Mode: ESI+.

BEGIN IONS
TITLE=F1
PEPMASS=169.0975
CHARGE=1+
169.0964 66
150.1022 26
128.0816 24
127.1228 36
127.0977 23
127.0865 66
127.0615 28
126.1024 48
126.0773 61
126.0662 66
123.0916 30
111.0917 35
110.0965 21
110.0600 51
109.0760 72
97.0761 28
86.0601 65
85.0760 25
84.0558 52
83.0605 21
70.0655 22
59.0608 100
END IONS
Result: Composition C8H13N2O2+; not identified further. Eluted at 345 s.
Assigned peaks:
  m/z 59.0608 C2H7N2+
  m/z 70.0655 C4H8N+
  m/z 83.0605 C4H7N2+
  m/z 85.0760 C4H9N2+
  m/z 86.0601 C4H8NO+
  m/z 97.0761 C5H9N2+
  m/z 109.0760 C6H9N2+
  m/z 110.0600 C6H8NO+
  m/z 110.0965 C7H12N+
  m/z 111.0917 C6H11N2+
  m/z 123.0916 C7H11N2+
  m/z 127.0865 C6H11N2O+
  m/z 169.0964 C8H13N2O2+ precursor

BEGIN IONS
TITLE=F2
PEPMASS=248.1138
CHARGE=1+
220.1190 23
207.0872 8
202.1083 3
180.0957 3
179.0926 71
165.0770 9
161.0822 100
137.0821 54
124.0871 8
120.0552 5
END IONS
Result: Tentative composition C11H14N5O2+. Eluted at 204 s.
Assigned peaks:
  m/z 120.0552 C6H6N3+
  m/z 124.0871 C6H10N3+
  m/z 137.0821 C6H9N4+
  m/z 161.0822 C8H9N4+
  m/z 165.0770 C7H9N4O+
  m/z 179.0926 C8H11N4O+
  m/z 207.0872 C9H11N4O2+
  m/z 220.1190 C10H14N5O+

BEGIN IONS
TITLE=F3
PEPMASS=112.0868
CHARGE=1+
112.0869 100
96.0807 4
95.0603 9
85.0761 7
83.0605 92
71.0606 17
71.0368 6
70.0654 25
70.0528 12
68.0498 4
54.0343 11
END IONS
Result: Composition C5H10N3+; not identified further. Eluted at 212 s.
Assigned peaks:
  m/z 54.0343 C3H4N+
  m/z 68.0498 C4H6N+
  m/z 70.0654 C4H8N+
  m/z 71.0606 C3H7N2+
  m/z 83.0605 C4H7N2+
  m/z 85.0761 C4H9N2+
  m/z 95.0603 C5H7N2+
  m/z 112.0869 C5H10N3+ precursor

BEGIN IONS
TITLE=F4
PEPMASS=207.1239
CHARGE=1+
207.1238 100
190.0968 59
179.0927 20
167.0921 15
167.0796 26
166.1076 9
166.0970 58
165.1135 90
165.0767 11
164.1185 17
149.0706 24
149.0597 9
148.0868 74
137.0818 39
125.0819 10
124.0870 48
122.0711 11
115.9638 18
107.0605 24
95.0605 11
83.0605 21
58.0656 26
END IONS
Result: Composition C10H15N4O+; not identified further. Eluted at 344 s.
Assigned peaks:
  m/z 58.0656 C3H8N+
  m/z 83.0605 C4H7N2+
  m/z 95.0605 C5H7N2+
  m/z 107.0605 C6H7N2+
  m/z 122.0711 C6H8N3+
  m/z 124.0870 C6H10N3+
  m/z 125.0819 C5H9N4+
  m/z 137.0818 C6H9N4+
  m/z 148.0868 C8H10N3+
  m/z 149.0706 C8H9N2O+
  m/z 164.1185 C9H14N3+
  m/z 165.0767 C7H9N4O+
  m/z 165.1135 C8H13N4+
  m/z 166.0970 C8H12N3O+
  m/z 167.0921 C7H11N4O+
  m/z 179.0927 C8H11N4O+
  m/z 190.0968 C10H12N3O+
  m/z 207.1238 C10H15N4O+ precursor

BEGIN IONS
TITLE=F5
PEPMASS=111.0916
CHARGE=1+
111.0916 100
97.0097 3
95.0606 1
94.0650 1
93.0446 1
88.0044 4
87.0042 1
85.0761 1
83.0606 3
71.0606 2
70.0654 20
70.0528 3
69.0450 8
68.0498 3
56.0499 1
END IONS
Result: Composition C6H11N2+; not identified further. Eluted at 219 s.
Assigned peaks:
  m/z 56.0499 C3H6N+
  m/z 68.0498 C4H6N+
  m/z 69.0450 C3H5N2+
  m/z 70.0654 C4H8N+
  m/z 71.0606 C3H7N2+
  m/z 83.0606 C4H7N2+
  m/z 94.0650 C6H8N+
  m/z 111.0916 C6H11N2+ precursor

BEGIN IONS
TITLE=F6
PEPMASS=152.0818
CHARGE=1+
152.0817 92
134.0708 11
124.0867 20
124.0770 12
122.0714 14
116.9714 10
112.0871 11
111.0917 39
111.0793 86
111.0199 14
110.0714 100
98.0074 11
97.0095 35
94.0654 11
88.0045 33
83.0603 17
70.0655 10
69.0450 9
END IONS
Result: Composition C7H10N3O+; not identified further. Eluted at 232 s.
Assigned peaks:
  m/z 69.0450 C3H5N2+
  m/z 70.0655 C4H8N+
  m/z 83.0603 C4H7N2+
  m/z 94.0654 C6H8N+
  m/z 110.0714 C5H8N3+
  m/z 122.0714 C6H8N3+
  m/z 124.0867 C6H10N3+
  m/z 134.0708 C7H8N3+
  m/z 152.0817 C7H10N3O+ precursor

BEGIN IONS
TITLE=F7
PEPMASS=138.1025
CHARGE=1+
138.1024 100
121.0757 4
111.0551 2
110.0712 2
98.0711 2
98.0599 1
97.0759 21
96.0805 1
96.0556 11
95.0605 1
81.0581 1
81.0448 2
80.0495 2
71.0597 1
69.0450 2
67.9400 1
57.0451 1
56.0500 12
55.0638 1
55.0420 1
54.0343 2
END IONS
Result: Composition C7H12N3+; not identified further. Eluted at 277 s.
Assigned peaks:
  m/z 54.0343 C3H4N+
  m/z 56.0500 C3H6N+
  m/z 57.0451 C2H5N2+
  m/z 69.0450 C3H5N2+
  m/z 71.0597 C3H7N2+
  m/z 80.0495 C5H6N+
  m/z 81.0448 C4H5N2+
  m/z 95.0605 C5H7N2+
  m/z 96.0556 C4H6N3+
  m/z 96.0805 C6H10N+
  m/z 97.0759 C5H9N2+
  m/z 98.0711 C4H8N3+
  m/z 110.0712 C5H8N3+
  m/z 121.0757 C7H9N2+
  m/z 138.1024 C7H12N3+ precursor

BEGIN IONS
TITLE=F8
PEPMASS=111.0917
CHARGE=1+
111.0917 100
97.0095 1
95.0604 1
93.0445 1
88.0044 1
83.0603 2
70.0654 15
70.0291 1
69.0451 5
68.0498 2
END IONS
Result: Composition C6H11N2+; not identified further. Eluted at 267 s.
Assigned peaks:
  m/z 68.0498 C4H6N+
  m/z 69.0451 C3H5N2+
  m/z 70.0654 C4H8N+
  m/z 83.0603 C4H7N2+
  m/z 111.0917 C6H11N2+ precursor

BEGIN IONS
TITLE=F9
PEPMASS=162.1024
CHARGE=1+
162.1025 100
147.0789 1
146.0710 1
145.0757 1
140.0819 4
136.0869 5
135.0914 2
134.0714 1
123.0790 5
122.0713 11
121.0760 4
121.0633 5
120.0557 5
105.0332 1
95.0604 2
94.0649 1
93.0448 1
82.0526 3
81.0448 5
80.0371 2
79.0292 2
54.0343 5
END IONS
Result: Composition C9H12N3+; not identified further. Eluted at 345 s.
Assigned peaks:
  m/z 54.0343 C3H4N+
  m/z 79.0292 C4H3N2+
  m/z 80.0371 C4H4N2+•
  m/z 81.0448 C4H5N2+
  m/z 93.0448 C5H5N2+
  m/z 94.0649 C6H8N+
  m/z 95.0604 C5H7N2+
  m/z 120.0557 C6H6N3+
  m/z 121.0633 C6H7N3+•
  m/z 121.0760 C7H9N2+
  m/z 122.0713 C6H8N3+
  m/z 123.0790 C6H9N3+•
  m/z 134.0714 C7H8N3+
  m/z 135.0914 C8H11N2+
  m/z 136.0869 C7H10N3+
  m/z 145.0757 C9H9N2+
  m/z 146.0710 C8H8N3+
  m/z 162.1025 C9H12N3+ precursor

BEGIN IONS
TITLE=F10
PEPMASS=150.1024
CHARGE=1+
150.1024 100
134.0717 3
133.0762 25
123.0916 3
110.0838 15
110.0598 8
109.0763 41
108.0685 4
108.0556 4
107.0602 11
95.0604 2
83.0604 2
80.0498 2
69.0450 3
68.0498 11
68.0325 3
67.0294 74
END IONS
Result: Composition C8H12N3+; not identified further. Eluted at 261 s.
Assigned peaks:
  m/z 67.0294 C3H3N2+
  m/z 68.0498 C4H6N+
  m/z 107.0602 C6H7N2+
  m/z 108.0556 C5H6N3+
  m/z 109.0763 C6H9N2+
  m/z 133.0762 C8H9N2+
  m/z 134.0717 C7H8N3+
  m/z 150.1024 C8H12N3+ precursor

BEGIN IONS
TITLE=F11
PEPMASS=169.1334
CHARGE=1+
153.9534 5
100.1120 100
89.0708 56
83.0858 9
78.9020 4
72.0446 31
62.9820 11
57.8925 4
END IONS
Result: Composition C9H17N2O+; not identified further. Eluted at 331 s.
Assigned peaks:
  m/z 72.0446 C3H6NO+
  m/z 83.0858 C6H11+
  m/z 89.0708 C3H9N2O+
  m/z 100.1120 C6H14N+

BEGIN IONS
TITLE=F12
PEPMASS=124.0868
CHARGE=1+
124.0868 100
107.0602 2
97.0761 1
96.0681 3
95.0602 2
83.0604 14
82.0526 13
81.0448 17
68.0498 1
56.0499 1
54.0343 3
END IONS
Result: Composition C6H10N3+; not identified further. Eluted at 226 s.
Assigned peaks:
  m/z 54.0343 C3H4N+
  m/z 56.0499 C3H6N+
  m/z 68.0498 C4H6N+
  m/z 81.0448 C4H5N2+
  m/z 83.0604 C4H7N2+
  m/z 95.0602 C5H7N2+
  m/z 107.0602 C6H7N2+
  m/z 124.0868 C6H10N3+ precursor

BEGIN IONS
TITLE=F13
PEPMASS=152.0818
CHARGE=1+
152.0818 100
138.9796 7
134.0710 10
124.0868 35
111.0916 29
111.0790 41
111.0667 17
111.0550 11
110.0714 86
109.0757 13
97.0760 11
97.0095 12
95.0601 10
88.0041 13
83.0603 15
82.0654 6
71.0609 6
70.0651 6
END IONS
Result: Composition C7H10N3O+; not identified further. Eluted at 260 s.
Assigned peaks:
  m/z 70.0651 C4H8N+
  m/z 71.0609 C3H7N2+
  m/z 82.0654 C5H8N+
  m/z 83.0603 C4H7N2+
  m/z 95.0601 C5H7N2+
  m/z 97.0760 C5H9N2+
  m/z 109.0757 C6H9N2+
  m/z 110.0714 C5H8N3+
  m/z 111.0550 C5H7N2O+
  m/z 124.0868 C6H10N3+
  m/z 134.0710 C7H8N3+
  m/z 152.0818 C7H10N3O+ precursor

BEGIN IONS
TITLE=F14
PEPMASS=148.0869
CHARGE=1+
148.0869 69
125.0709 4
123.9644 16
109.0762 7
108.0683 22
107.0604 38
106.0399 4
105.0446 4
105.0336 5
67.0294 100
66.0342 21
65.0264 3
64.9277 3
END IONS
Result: Composition C8H10N3+; not identified further. Eluted at 200 s.
Assigned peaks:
  m/z 66.0342 C4H4N+
  m/z 67.0294 C3H3N2+
  m/z 106.0399 C5H4N3+
  m/z 107.0604 C6H7N2+
  m/z 108.0683 C6H8N2+•
  m/z 109.0762 C6H9N2+
  m/z 148.0869 C8H10N3+ precursor

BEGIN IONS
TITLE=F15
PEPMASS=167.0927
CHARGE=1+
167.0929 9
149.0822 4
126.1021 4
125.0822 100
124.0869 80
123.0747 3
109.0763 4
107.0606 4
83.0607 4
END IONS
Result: Composition C7H11N4O+; not identified further. Eluted at 268 s.
Assigned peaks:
  m/z 109.0763 C6H9N2+
  m/z 124.0869 C6H10N3+
  m/z 125.0822 C5H9N4+
  m/z 149.0822 C7H9N4+
  m/z 167.0929 C7H11N4O+ precursor

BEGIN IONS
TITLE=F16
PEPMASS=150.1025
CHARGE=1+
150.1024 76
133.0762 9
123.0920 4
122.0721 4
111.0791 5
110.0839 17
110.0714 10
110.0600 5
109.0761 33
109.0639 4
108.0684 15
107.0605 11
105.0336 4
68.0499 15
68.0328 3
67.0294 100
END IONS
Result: Composition C8H12N3+; not identified further. Eluted at 215 s.
Assigned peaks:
  m/z 67.0294 C3H3N2+
  m/z 68.0499 C4H6N+
  m/z 107.0605 C6H7N2+
  m/z 108.0684 C6H8N2+•
  m/z 109.0761 C6H9N2+
  m/z 110.0714 C5H8N3+
  m/z 123.0920 C7H11N2+
  m/z 133.0762 C8H9N2+
  m/z 150.1024 C8H12N3+ precursor

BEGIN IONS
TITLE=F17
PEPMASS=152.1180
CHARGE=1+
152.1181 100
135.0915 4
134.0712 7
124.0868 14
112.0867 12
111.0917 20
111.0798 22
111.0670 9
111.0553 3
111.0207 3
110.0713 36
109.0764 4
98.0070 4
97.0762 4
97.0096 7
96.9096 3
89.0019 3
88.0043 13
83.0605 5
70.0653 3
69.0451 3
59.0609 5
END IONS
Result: Composition C8H14N3+; not identified further. Eluted at 261 s.
Assigned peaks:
  m/z 59.0609 C2H7N2+
  m/z 69.0451 C3H5N2+
  m/z 70.0653 C4H8N+
  m/z 83.0605 C4H7N2+
  m/z 97.0762 C5H9N2+
  m/z 109.0764 C6H9N2+
  m/z 110.0713 C5H8N3+
  m/z 111.0917 C6H11N2+
  m/z 112.0867 C5H10N3+
  m/z 124.0868 C6H10N3+
  m/z 135.0915 C8H11N2+
  m/z 152.1181 C8H14N3+ precursor

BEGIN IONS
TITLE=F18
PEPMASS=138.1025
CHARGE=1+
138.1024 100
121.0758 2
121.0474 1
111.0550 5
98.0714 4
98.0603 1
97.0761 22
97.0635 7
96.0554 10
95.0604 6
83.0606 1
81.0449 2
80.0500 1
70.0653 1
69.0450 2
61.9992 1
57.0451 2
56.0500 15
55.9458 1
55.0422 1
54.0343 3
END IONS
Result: Composition C7H12N3+; not identified further. Eluted at 256 s.
Assigned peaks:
  m/z 54.0343 C3H4N+
  m/z 56.0500 C3H6N+
  m/z 57.0451 C2H5N2+
  m/z 69.0450 C3H5N2+
  m/z 70.0653 C4H8N+
  m/z 80.0500 C5H6N+
  m/z 81.0449 C4H5N2+
  m/z 83.0606 C4H7N2+
  m/z 95.0604 C5H7N2+
  m/z 96.0554 C4H6N3+
  m/z 97.0761 C5H9N2+
  m/z 98.0714 C4H8N3+
  m/z 121.0758 C7H9N2+
  m/z 138.1024 C7H12N3+ precursor

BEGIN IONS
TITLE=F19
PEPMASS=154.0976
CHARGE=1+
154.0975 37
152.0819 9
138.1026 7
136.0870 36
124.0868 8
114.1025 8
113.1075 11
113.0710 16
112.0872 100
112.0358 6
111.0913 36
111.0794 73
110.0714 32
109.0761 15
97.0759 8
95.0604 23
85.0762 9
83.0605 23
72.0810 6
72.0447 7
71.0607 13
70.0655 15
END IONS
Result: Likely formula C7H11N3O ([M+H]+, ion C7H12N3O+). Eluted at 198 s.
Chance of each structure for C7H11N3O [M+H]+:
  0.29 N-Acetylhistamine, CC(=O)NCCc1c[nH]cn1
  0.71 other
Assigned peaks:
  m/z 70.0655 C4H8N+
  m/z 71.0607 C3H7N2+
  m/z 72.0447 C3H6NO+
  m/z 72.0810 C4H10N+
  m/z 83.0605 C4H7N2+
  m/z 85.0762 C4H9N2+
  m/z 95.0604 C5H7N2+
  m/z 97.0759 C5H9N2+
  m/z 109.0761 C6H9N2+
  m/z 110.0714 C5H8N3+
  m/z 111.0913 C6H11N2+
  m/z 112.0872 C5H10N3+
  m/z 113.0710 C5H9N2O+
  m/z 124.0868 C6H10N3+
  m/z 136.0870 C7H10N3+
  m/z 154.0975 C7H12N3O+ precursor

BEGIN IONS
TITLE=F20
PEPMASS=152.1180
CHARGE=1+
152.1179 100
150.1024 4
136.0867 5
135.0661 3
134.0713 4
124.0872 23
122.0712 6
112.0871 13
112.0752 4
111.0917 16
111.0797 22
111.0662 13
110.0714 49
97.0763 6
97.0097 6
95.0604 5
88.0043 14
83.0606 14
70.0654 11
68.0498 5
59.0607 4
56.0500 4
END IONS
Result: Composition C8H14N3+; not identified further. Eluted at 338 s.
Assigned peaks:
  m/z 56.0500 C3H6N+
  m/z 59.0607 C2H7N2+
  m/z 68.0498 C4H6N+
  m/z 70.0654 C4H8N+
  m/z 83.0606 C4H7N2+
  m/z 95.0604 C5H7N2+
  m/z 97.0763 C5H9N2+
  m/z 110.0714 C5H8N3+
  m/z 111.0917 C6H11N2+
  m/z 112.0871 C5H10N3+
  m/z 122.0712 C6H8N3+
  m/z 124.0872 C6H10N3+
  m/z 136.0867 C7H10N3+
  m/z 152.1179 C8H14N3+ precursor

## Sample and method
Mass spectrometer: Q Exactive
Study design: Study assesses how swabs used for collecting fecal samples affect LC-MS metabolomics. Swab types S1, S2 and S3 were extracted with water, ethanol or methanol at different concentrations, alongside swab-free blanks and fecal dilution series.
Sample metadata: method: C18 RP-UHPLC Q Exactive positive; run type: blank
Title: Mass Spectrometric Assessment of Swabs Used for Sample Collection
Tags: Swab, metabolomics, GNPS, feces
